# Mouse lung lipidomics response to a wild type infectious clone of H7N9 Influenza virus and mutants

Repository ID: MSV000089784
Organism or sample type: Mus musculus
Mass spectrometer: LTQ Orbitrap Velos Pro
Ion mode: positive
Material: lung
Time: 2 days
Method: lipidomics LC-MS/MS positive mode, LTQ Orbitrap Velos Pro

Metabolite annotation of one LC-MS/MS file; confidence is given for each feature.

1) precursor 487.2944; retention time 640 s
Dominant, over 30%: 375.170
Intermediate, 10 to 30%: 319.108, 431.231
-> Likely formula C29H43O4P ([M+H]+, ion C29H44O4P+). Class: Organic phosphoric acids and derivatives.
Possible structures for C29H43O4P [M+H]+ (probability): CC(C)(C)c1cc2c(c(C(C)(C)C)c1)OP(=O)(O)Oc1c(cc(C(C)(C)C)cc1C(C)(C)C)C2 (0.52); CC(C)(C)c1ccc2c(C(C)(C)C)c1Cc1c(C(C)(C)C)ccc(c1C(C)(C)C)OP(=O)(O)O2 (0.04); COP1(=O)Oc2c(cc(C(C)(C)C)cc2C(C)(C)C)-c2cc(C(C)(C)C)cc(C(C)(C)C)c2O1 (0.04); CC(C)(C)c1cc2c(c(C(C)(C)C)c1)Cc1c(cc(C(C)(C)C)cc1C(C)(C)C)OP(=O)(O)O2 (0.04); other (0.36)
Peaks: 319.108 C17H20O4P+ (C12H24 lost); 375.170 C21H28O4P+ (C8H16 lost); 431.231 C25H36O4P+ (C4H8 lost)

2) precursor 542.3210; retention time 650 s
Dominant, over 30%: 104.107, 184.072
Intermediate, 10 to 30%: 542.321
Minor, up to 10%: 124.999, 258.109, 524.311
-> Fragments are those of a lysophosphatidylcholine. Mass fits LPC 20:5, C28H48NO7P, as [M+H]+. The chain is known only by its carbons and double bonds.
Peaks: 104.107 C5H14NO+; 184.072 C5H15NO4P+; 524.311 C28H47NO6P+ (H2O lost); 542.321 C28H49NO7P+ precursor

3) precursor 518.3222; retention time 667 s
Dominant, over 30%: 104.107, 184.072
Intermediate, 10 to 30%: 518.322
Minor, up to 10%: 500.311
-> [M+H]+ of LPC 18:3, C26H48NO7P (rule-based lipid annotation).
Peaks: 104.107 C5H14NO+; 184.072 C5H15NO4P+; 500.311 C26H47NO6P+ (H2O lost); 518.322 C26H49NO7P+ precursor

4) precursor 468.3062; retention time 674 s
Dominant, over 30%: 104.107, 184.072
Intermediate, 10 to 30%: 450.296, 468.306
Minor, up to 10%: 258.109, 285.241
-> LPC 14:0, C22H46NO7P, [M+H]+; lysophosphatidylcholine by its class-specific fragments.
Peaks: 104.107 C5H14NO+; 184.072 C5H15NO4P+; 285.241 C17H33O3+ (C5H14NO4P lost); 450.296 C22H45NO6P+ (H2O lost); 468.306 C22H47NO7P+ precursor

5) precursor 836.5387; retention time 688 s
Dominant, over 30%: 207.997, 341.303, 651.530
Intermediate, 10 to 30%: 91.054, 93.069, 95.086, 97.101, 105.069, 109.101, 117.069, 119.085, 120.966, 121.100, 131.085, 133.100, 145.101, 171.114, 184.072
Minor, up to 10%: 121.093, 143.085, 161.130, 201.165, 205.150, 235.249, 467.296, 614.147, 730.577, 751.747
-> Level 3: PS 40:6 | C46H78NO10P | [M+H]+.
Peaks: 91.054 C7H7+; 93.069 C7H9+; 95.086 C7H11+; 97.101 C7H13+; 105.069 C8H9+; 109.101 C8H13+; 117.069 C9H9+; 119.085 C9H11+; 121.100 C9H13+; 131.085 C10H11+; 133.100 C10H13+; 143.085 C11H11+; 145.101 C11H13+; 341.303 C21H41O3+; 467.296 C26H43O7+

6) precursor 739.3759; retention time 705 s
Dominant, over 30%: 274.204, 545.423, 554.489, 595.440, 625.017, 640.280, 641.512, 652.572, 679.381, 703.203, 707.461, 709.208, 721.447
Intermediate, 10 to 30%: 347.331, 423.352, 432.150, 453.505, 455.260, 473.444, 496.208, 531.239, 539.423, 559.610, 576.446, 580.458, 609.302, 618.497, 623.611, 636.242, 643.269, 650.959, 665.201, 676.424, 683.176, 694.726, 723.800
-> Unknown.

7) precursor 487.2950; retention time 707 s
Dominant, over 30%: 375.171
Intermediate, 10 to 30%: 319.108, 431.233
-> Likely formula C29H43O4P ([M+H]+, ion C29H44O4P+). Class: Organic phosphoric acids and derivatives.
Possible structures for C29H43O4P [M+H]+ (probability): CC(C)(C)c1cc2c(c(C(C)(C)C)c1)OP(=O)(O)Oc1c(cc(C(C)(C)C)cc1C(C)(C)C)C2 (0.52); CC(C)(C)c1ccc2c(C(C)(C)C)c1Cc1c(C(C)(C)C)ccc(c1C(C)(C)C)OP(=O)(O)O2 (0.04); COP1(=O)Oc2c(cc(C(C)(C)C)cc2C(C)(C)C)-c2cc(C(C)(C)C)cc(C(C)(C)C)c2O1 (0.04); CC(C)(C)c1cc2c(c(C(C)(C)C)c1)Cc1c(cc(C(C)(C)C)cc1C(C)(C)C)OP(=O)(O)O2 (0.04); other (0.36)
Peaks: 319.108 C17H20O4P+ (C12H24 lost); 375.171 C21H28O4P+ (C8H16 lost); 431.233 C25H36O4P+ (C4H8 lost)

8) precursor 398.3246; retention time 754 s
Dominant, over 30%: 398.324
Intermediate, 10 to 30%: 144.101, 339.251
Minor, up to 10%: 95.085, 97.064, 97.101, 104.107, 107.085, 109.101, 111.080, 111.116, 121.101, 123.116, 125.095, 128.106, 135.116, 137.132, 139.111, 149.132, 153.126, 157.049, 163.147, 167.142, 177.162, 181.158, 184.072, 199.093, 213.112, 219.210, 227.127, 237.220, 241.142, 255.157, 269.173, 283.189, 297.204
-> Ion formula C23H44NO4+; adduct and structure open.
Peaks: 95.085 C7H11+; 97.064 C6H9O+; 97.101 C7H13+; 104.107 C5H14NO+; 107.085 C8H11+; 109.101 C8H13+; 111.080 C7H11O+; 111.116 C8H15+; 121.101 C9H13+; 123.116 C9H15+; 125.095 C8H13O+; 128.106 C7H14NO+; 135.116 C10H15+; 137.132 C10H17+; 139.111 C9H15O+; 144.101 C7H14NO2+; 149.132 C11H17+; 153.126 C10H17O+; 157.049 C7H9O4+; 163.147 C12H19+; 167.142 C11H19O+; 177.162 C13H21+; 181.158 C12H21O+; 213.112 C11H17O4+ (C12H27N lost); 219.210 C16H27+ (C7H17NO4 lost); 227.127 C12H19O4+ (C11H25N lost); 237.220 C16H29O+ (C7H15NO3 lost); 241.142 C13H21O4+ (C10H23N lost); 255.157 C14H23O4+ (C9H21N lost); 269.173 C15H25O4+ (C8H19N lost); 283.189 C16H27O4+ (C7H17N lost); 297.204 C17H29O4+ (C6H15N lost); 339.251 C20H35O4+ (C3H9N lost); 398.324 C23H44NO4+ precursor

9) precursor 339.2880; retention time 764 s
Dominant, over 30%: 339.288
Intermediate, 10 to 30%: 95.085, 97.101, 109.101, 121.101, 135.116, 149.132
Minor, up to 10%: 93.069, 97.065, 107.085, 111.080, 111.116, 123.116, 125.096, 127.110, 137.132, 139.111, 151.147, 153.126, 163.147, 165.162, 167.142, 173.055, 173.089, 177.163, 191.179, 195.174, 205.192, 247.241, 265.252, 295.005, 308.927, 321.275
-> Ion formula C21H39O3+; adduct and structure open.
Peaks: 93.069 C7H9+; 95.085 C7H11+; 97.065 C6H9O+; 97.101 C7H13+; 107.085 C8H11+; 109.101 C8H13+; 111.080 C7H11O+; 111.116 C8H15+; 121.101 C9H13+; 123.116 C9H15+; 125.096 C8H13O+; 127.110 C8H15O+; 135.116 C10H15+; 137.132 C10H17+; 139.111 C9H15O+; 149.132 C11H17+ (C10H22O3 lost); 151.147 C11H19+ (C10H20O3 lost); 153.126 C10H17O+ (C11H22O2 lost); 163.147 C12H19+ (C9H20O3 lost); 165.162 C12H21+ (C9H18O3 lost); 167.142 C11H19O+ (C10H20O2 lost); 177.163 C13H21+ (C8H18O3 lost); 191.179 C14H23+ (C7H16O3 lost); 247.241 C18H31+ (C3H8O3 lost); 265.252 C18H33O+ (C3H6O2 lost); 339.288 C21H39O3+ precursor

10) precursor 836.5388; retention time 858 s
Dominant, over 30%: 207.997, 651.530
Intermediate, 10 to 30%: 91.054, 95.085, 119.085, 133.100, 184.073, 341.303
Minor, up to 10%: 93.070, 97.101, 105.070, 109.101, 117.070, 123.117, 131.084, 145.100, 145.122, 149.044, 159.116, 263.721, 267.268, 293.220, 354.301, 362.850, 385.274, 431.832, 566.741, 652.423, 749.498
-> Fragments are those of a phosphatidylserine. Mass fits PS 40:6, C46H78NO10P, as [M+H]+.
Peaks: 91.054 C7H7+; 93.070 C7H9+; 95.085 C7H11+; 97.101 C7H13+; 105.070 C8H9+; 109.101 C8H13+; 117.070 C9H9+; 119.085 C9H11+; 123.117 C9H15+; 131.084 C10H11+; 133.100 C10H13+; 145.100 C11H13+; 149.044 C5H9O5+; 159.116 C12H15+; 267.268 C18H35O+; 341.303 C21H41O3+; 385.274 C25H37O3+

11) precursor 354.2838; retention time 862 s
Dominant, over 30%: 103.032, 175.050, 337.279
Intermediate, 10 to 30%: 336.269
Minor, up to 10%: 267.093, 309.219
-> Unknown.

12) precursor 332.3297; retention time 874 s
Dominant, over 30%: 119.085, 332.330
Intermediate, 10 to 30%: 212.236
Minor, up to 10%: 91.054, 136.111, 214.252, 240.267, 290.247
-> Ion formula C23H42N+; adduct and structure open. Class: Benzene and substituted derivatives.
Peaks: 119.085 C9H11+; 212.236 C14H30N+ (C9H12 lost); 214.252 C14H32N+ (C9H10 lost); 332.330 C23H42N+ precursor

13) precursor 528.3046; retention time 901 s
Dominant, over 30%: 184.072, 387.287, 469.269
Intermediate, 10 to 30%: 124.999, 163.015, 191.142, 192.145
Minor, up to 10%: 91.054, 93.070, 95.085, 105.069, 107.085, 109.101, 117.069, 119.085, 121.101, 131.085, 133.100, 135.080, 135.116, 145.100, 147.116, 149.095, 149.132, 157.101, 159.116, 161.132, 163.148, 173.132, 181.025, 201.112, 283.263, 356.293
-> Ion formula C27H47NO7P+; adduct and structure open. Class: Glycerophospholipids.
Peaks: 91.054 C7H7+; 93.070 C7H9+; 95.085 C7H11+; 105.069 C8H9+; 107.085 C8H11+; 109.101 C8H13+; 117.069 C9H9+; 119.085 C9H11+; 121.101 C9H13+; 124.999 C2H6O4P+; 131.085 C10H11+; 133.100 C10H13+; 135.080 C9H11O+; 135.116 C10H15+; 145.100 C11H13+; 159.116 C12H15+; 161.132 C12H17+; 163.015 C5H8O4P+; 181.025 C5H10O5P+; 184.072 C5H15NO4P+; 191.142 C13H19O+; 356.293 C24H38NO+ (C3H9O6P lost); 387.287 C25H39O3+ (C2H8NO4P lost); 469.269 C25H42O6P+ (C2H5NO lost)

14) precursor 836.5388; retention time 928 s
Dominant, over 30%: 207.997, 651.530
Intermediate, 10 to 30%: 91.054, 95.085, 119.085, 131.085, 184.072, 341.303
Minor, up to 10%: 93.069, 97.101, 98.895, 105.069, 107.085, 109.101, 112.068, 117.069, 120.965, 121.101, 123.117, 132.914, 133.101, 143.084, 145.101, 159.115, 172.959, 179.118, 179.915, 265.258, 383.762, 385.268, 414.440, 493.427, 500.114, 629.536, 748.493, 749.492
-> Level 3: PS 40:6 | C46H78NO10P | [M+H]+.
Peaks: 91.054 C7H7+; 93.069 C7H9+; 95.085 C7H11+; 97.101 C7H13+; 105.069 C8H9+; 107.085 C8H11+; 109.101 C8H13+; 117.069 C9H9+; 119.085 C9H11+; 123.117 C9H15+; 131.085 C10H11+; 133.101 C10H13+; 143.084 C11H11+; 145.101 C11H13+; 159.115 C12H15+; 341.303 C21H41O3+; 385.268 C18H42O6P+

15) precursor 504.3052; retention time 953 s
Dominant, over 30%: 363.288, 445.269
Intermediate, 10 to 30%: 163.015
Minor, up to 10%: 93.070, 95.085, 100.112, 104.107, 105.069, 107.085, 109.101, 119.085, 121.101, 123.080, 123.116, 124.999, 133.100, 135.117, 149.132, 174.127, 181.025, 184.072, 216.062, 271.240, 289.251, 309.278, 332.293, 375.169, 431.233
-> Lipid: LPE 20:3 (C25H46NO7P, [M+H]+).
Peaks: 95.085 C7H11+; 100.112 C6H14N+; 107.085 C8H11+; 109.101 C8H13+; 121.101 C9H13+; 135.117 C10H15+; 163.015 C5H8O4P+; 174.127 C12H16N+; 181.025 C5H10O5P+; 271.240 C20H31+; 289.251 C20H33O+; 332.293 C22H38NO+ (C3H9O6P lost); 363.288 C23H39O3+ (C2H8NO4P lost); 445.269 C23H42O6P+ (C2H5NO lost)

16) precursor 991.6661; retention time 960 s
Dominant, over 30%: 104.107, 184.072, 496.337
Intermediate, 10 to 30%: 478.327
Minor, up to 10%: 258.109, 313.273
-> Ion formula C48H101N2O14P2+; adduct and structure open. Class: Glycerophospholipids.
Peaks: 104.107 C5H14NO+; 184.072 C5H15NO4P+; 478.327 C24H49NO6P+; 496.337 C24H51NO7P+

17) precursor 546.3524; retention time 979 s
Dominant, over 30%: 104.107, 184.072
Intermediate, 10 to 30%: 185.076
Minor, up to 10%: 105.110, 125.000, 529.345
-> Lipid: LPC 20:3 (C28H52NO7P, [M+H]+).
Peaks: 104.107 C5H14NO+; 184.072 C5H15NO4P+

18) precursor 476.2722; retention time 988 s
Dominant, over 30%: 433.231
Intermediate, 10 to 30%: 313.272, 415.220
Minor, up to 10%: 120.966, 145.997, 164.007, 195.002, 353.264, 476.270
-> Likely formula C21H44NO7P ([M+Na]+, ion C21H44NNaO7P+). Class: Glycerophospholipids.
Peaks: 313.272 C19H37O3+ (C2H7NNaO4P lost); 415.220 C19H37NaO6P+ (C2H7NO lost); 433.231 C19H39NaO7P+ (C2H5N lost); 476.270 C21H44NNaO7P+ precursor
